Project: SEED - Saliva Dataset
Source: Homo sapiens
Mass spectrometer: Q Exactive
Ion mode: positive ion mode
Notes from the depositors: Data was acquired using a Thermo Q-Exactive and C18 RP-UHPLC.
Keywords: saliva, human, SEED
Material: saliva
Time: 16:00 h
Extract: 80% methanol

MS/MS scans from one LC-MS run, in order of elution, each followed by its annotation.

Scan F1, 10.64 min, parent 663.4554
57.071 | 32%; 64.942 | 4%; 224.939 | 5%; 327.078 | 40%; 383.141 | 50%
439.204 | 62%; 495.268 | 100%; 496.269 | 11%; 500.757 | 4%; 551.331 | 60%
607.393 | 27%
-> No confident match or formula.

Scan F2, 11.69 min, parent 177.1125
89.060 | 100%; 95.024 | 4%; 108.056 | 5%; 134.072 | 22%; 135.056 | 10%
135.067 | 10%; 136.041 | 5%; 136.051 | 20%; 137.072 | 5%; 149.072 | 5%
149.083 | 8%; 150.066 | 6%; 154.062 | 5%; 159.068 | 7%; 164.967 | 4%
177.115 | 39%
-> The ion is C8H17O4+.
Annotated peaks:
- 89.060 C4H9O2+
- 177.115 C8H17O4+ (precursor)

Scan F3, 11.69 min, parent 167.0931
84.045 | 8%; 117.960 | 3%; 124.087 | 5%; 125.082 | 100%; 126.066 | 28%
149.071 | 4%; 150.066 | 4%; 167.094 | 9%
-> The ion is C7H11N4O+. Class: Organonitrogen compounds.
Annotated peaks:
- 84.045 C4H6NO+
- 124.087 C6H10N3+
- 125.082 C5H9N4+
- 126.066 C5H8N3O+
- 150.066 C7H8N3O+
- 167.094 C7H11N4O+ (precursor)

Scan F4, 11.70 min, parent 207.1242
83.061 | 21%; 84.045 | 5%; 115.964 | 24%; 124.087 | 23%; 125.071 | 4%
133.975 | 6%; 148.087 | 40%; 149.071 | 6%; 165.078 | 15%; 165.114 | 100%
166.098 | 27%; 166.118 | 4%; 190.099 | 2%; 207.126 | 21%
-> The ion is C10H15N4O+.
Annotated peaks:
- 83.061 C4H7N2+
- 84.045 C4H6NO+
- 124.087 C6H10N3+
- 125.071 C6H9N2O+
- 148.087 C8H10N3+
- 149.071 C8H9N2O+
- 165.078 C7H9N4O+
- 165.114 C8H13N4+
- 166.098 C8H12N3O+
- 207.126 C10H15N4O+ (precursor)

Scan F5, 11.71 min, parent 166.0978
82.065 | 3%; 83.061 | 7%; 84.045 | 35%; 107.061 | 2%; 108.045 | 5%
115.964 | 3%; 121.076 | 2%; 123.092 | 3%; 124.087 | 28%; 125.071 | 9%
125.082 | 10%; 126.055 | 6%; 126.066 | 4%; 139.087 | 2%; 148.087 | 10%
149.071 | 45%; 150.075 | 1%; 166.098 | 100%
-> The ion is C8H12N3O+.
Annotated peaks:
- 82.065 C5H8N+
- 83.061 C4H7N2+
- 84.045 C4H6NO+
- 108.045 C6H6NO+
- 123.092 C7H11N2+
- 124.087 C6H10N3+
- 125.071 C6H9N2O+
- 126.066 C5H8N3O+
- 139.087 C7H11N2O+
- 148.087 C8H10N3+
- 149.071 C8H9N2O+
- 166.098 C8H12N3O+ (precursor)

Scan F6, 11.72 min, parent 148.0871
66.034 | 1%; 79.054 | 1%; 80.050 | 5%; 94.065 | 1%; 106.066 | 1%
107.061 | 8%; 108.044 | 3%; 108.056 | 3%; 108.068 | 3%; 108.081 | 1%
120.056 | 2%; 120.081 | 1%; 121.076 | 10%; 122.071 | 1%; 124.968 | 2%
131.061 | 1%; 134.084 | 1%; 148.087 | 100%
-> The ion is C8H10N3+.
Annotated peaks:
- 66.034 C4H4N+
- 79.054 C6H7+
- 80.050 C5H6N+
- 94.065 C6H8N+
- 106.066 C7H8N+
- 107.061 C6H7N2+
- 108.056 C5H6N3+
- 108.068 C6H8N2+•
- 108.081 C7H10N+
- 120.056 C6H6N3+
- 121.076 C7H9N2+
- 122.071 C6H8N3+
- 131.061 C8H7N2+
- 148.087 C8H10N3+ (precursor)

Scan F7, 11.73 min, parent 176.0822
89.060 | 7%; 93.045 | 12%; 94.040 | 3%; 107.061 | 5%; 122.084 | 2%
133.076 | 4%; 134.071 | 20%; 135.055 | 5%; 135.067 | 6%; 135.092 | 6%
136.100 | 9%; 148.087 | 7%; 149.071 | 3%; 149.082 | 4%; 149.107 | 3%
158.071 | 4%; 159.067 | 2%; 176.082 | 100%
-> The ion is C9H10N3O+.
Annotated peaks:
- 93.045 C5H5N2+
- 94.040 C4H4N3+
- 107.061 C6H7N2+
- 122.084 C7H10N2+•
- 133.076 C8H9N2+
- 134.071 C7H8N3+
- 135.055 C7H7N2O+
- 148.087 C8H10N3+
- 149.071 C8H9N2O+
- 158.071 C9H8N3+
- 176.082 C9H10N3O+ (precursor)

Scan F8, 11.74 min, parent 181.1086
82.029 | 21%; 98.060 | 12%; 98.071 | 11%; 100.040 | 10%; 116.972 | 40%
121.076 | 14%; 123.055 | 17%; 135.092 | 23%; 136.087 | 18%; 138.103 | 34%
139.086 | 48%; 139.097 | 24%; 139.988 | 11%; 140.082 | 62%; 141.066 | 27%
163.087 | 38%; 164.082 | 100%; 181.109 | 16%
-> The ion is C8H13N4O+.
Annotated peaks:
- 82.029 C4H4NO+
- 98.060 C5H8NO+
- 98.071 C4H8N3+
- 121.076 C7H9N2+
- 123.055 C6H7N2O+
- 136.087 C7H10N3+
- 138.103 C7H12N3+
- 139.086 C7H11N2O+
- 139.097 C6H11N4+
- 140.082 C6H10N3O+
- 164.082 C8H10N3O+
- 181.109 C8H13N4O+ (precursor)

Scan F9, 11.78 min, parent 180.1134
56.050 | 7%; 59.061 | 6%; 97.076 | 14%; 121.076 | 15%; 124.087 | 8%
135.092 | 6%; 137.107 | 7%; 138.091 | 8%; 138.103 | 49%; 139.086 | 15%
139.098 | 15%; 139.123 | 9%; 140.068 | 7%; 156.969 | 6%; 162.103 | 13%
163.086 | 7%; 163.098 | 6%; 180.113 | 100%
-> The ion is C9H14N3O+.
Annotated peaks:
- 56.050 C3H6N+
- 59.061 C2H7N2+
- 97.076 C5H9N2+
- 121.076 C7H9N2+
- 124.087 C6H10N3+
- 135.092 C8H11N2+
- 137.107 C8H13N2+
- 138.091 C8H12NO+
- 138.103 C7H12N3+
- 139.086 C7H11N2O+
- 162.103 C9H12N3+
- 163.086 C9H11N2O+
- 180.113 C9H14N3O+ (precursor)

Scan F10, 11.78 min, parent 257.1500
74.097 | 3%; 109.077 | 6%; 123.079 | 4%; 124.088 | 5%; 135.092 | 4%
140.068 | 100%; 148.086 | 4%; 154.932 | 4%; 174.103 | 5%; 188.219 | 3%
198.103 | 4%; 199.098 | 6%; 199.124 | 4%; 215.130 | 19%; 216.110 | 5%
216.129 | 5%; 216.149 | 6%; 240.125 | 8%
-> Not annotated.

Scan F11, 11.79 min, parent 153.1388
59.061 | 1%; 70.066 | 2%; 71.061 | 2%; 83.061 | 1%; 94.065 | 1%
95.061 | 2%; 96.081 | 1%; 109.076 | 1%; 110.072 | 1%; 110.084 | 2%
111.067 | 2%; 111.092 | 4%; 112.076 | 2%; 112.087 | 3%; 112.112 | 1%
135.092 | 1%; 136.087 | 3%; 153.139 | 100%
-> The ion is C9H17N2+.
Annotated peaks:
- 59.061 C2H7N2+
- 70.066 C4H8N+
- 71.061 C3H7N2+
- 83.061 C4H7N2+
- 94.065 C6H8N+
- 95.061 C5H7N2+
- 96.081 C6H10N+
- 109.076 C6H9N2+
- 111.092 C6H11N2+
- 112.112 C7H14N+
- 153.139 C9H17N2+ (precursor)

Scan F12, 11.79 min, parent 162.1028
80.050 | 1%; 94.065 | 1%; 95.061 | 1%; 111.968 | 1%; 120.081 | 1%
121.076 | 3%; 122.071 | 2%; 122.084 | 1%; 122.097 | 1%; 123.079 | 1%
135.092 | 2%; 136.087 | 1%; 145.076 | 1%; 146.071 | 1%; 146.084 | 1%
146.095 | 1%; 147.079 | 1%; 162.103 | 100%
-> The ion is C9H12N3+.
Annotated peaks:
- 80.050 C5H6N+
- 94.065 C6H8N+
- 95.061 C5H7N2+
- 120.081 C8H10N+
- 121.076 C7H9N2+
- 122.071 C6H8N3+
- 122.084 C7H10N2+•
- 122.097 C8H12N+
- 123.079 C6H9N3+•
- 135.092 C8H11N2+
- 136.087 C7H10N3+
- 145.076 C9H9N2+
- 146.071 C8H8N3+
- 146.084 C9H10N2+•
- 147.079 C8H9N3+•
- 162.103 C9H12N3+ (precursor)

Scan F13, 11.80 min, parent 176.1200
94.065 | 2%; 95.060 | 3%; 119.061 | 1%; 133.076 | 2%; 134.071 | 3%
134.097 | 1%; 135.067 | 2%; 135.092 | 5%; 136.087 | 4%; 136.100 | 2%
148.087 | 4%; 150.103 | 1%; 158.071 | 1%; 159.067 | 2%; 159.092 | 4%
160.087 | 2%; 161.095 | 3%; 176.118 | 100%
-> The ion is C10H14N3+.
Annotated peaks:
- 94.065 C6H8N+
- 95.060 C5H7N2+
- 119.061 C7H7N2+
- 133.076 C8H9N2+
- 134.071 C7H8N3+
- 134.097 C9H12N+
- 135.092 C8H11N2+
- 136.087 C7H10N3+
- 136.100 C8H12N2+•
- 148.087 C8H10N3+
- 150.103 C8H12N3+
- 159.092 C10H11N2+
- 160.087 C9H10N3+
- 161.095 C9H11N3+•
- 176.118 C10H14N3+ (precursor)

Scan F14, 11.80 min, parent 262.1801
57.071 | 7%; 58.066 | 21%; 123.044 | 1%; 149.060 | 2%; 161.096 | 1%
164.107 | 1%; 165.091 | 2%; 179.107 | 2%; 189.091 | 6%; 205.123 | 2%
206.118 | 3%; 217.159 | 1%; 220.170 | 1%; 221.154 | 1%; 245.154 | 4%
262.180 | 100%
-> The ion is C16H24NO2+.
Annotated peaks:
- 57.071 C4H9+
- 58.066 C3H8N+
- 149.060 C9H9O2+
- 165.091 C10H13O2+
- 179.107 C11H15O2+
- 189.091 C12H13O2+
- 205.123 C13H17O2+
- 206.118 C12H16NO2+
- 217.159 C15H21O+
- 245.154 C16H21O2+
- 262.180 C16H24NO2+ (precursor)

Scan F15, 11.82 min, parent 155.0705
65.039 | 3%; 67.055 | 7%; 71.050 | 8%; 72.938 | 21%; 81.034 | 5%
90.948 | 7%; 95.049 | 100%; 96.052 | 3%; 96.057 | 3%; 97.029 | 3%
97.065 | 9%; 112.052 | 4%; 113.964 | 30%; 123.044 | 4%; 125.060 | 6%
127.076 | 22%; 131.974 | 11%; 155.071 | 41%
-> The ion is C8H11O3+.
Annotated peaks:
- 67.055 C5H7+
- 71.050 C4H7O+
- 81.034 C5H5O+
- 95.049 C6H7O+
- 97.065 C6H9O+
- 125.060 C7H9O2+
- 127.076 C7H11O2+
- 155.071 C8H11O3+ (precursor)

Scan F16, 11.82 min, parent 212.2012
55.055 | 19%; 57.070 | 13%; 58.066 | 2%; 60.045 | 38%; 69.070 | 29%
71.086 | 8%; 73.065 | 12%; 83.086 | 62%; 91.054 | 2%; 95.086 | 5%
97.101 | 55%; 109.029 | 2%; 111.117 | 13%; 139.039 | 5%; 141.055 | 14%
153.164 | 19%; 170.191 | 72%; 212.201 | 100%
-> The ion is C13H26NO+.
Annotated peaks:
- 55.055 C4H7+
- 57.070 C4H9+
- 60.045 C2H6NO+
- 69.070 C5H9+
- 71.086 C5H11+
- 73.065 C4H9O+
- 83.086 C6H11+
- 95.086 C7H11+
- 97.101 C7H13+
- 111.117 C8H15+
- 153.164 C11H21+
- 170.191 C11H24N+
- 212.201 C13H26NO+ (precursor)

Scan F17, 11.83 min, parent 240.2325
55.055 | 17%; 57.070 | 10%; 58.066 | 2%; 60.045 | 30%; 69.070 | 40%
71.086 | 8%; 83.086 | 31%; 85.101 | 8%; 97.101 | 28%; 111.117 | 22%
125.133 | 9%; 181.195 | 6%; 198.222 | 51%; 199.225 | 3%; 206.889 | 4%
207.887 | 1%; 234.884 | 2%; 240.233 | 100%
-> The ion is C15H30NO+.
Annotated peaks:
- 55.055 C4H7+
- 57.070 C4H9+
- 60.045 C2H6NO+
- 69.070 C5H9+
- 71.086 C5H11+
- 83.086 C6H11+
- 85.101 C6H13+
- 97.101 C7H13+
- 111.117 C8H15+
- 125.133 C9H17+
- 181.195 C13H25+
- 198.222 C13H28N+
- 240.233 C15H30NO+ (precursor)

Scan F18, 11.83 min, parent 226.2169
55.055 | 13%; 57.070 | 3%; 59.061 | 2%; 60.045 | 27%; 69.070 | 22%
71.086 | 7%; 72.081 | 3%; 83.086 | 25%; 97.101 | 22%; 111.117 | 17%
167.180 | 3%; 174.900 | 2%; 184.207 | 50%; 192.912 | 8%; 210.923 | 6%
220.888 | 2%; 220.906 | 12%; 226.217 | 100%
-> The ion is C14H28NO+.
Annotated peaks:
- 55.055 C4H7+
- 57.070 C4H9+
- 60.045 C2H6NO+
- 69.070 C5H9+
- 71.086 C5H11+
- 72.081 C4H10N+
- 83.086 C6H11+
- 97.101 C7H13+
- 111.117 C8H15+
- 167.180 C12H23+
- 184.207 C12H26N+
- 226.217 C14H28NO+ (precursor)

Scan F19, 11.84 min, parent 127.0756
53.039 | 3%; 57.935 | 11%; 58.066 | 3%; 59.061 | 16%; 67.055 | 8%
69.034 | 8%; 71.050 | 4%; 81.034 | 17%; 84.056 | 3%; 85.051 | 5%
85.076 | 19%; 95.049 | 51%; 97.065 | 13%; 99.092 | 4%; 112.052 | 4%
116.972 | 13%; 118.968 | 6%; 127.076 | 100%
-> The ion is C7H11O2+. May be an in-source fragment.
Annotated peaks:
- 53.039 C4H5+
- 67.055 C5H7+
- 69.034 C4H5O+
- 71.050 C4H7O+
- 81.034 C5H5O+
- 95.049 C6H7O+
- 97.065 C6H9O+
- 127.076 C7H11O2+ (precursor)

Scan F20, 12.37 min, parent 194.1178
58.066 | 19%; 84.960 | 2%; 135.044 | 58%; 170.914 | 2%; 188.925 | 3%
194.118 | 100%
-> C11H16NO2+; most likely C11H15NO2 as [M+H]+. No structure assigned.
Candidates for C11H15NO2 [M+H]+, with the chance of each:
- 1,3-Benzodioxolylbutanamine, CCC(N)Cc1ccc2c(c1)OCO2 0.14
- 3-[[ethyl(methyl)amino]methyl]benzoic acid, CCN(C)Cc1cccc(C(=O)O)c1 0.05
- something else 0.81
Annotated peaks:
- 58.066 C3H8N+
- 135.044 C8H7O2+
- 194.118 C11H16NO2+ (precursor)
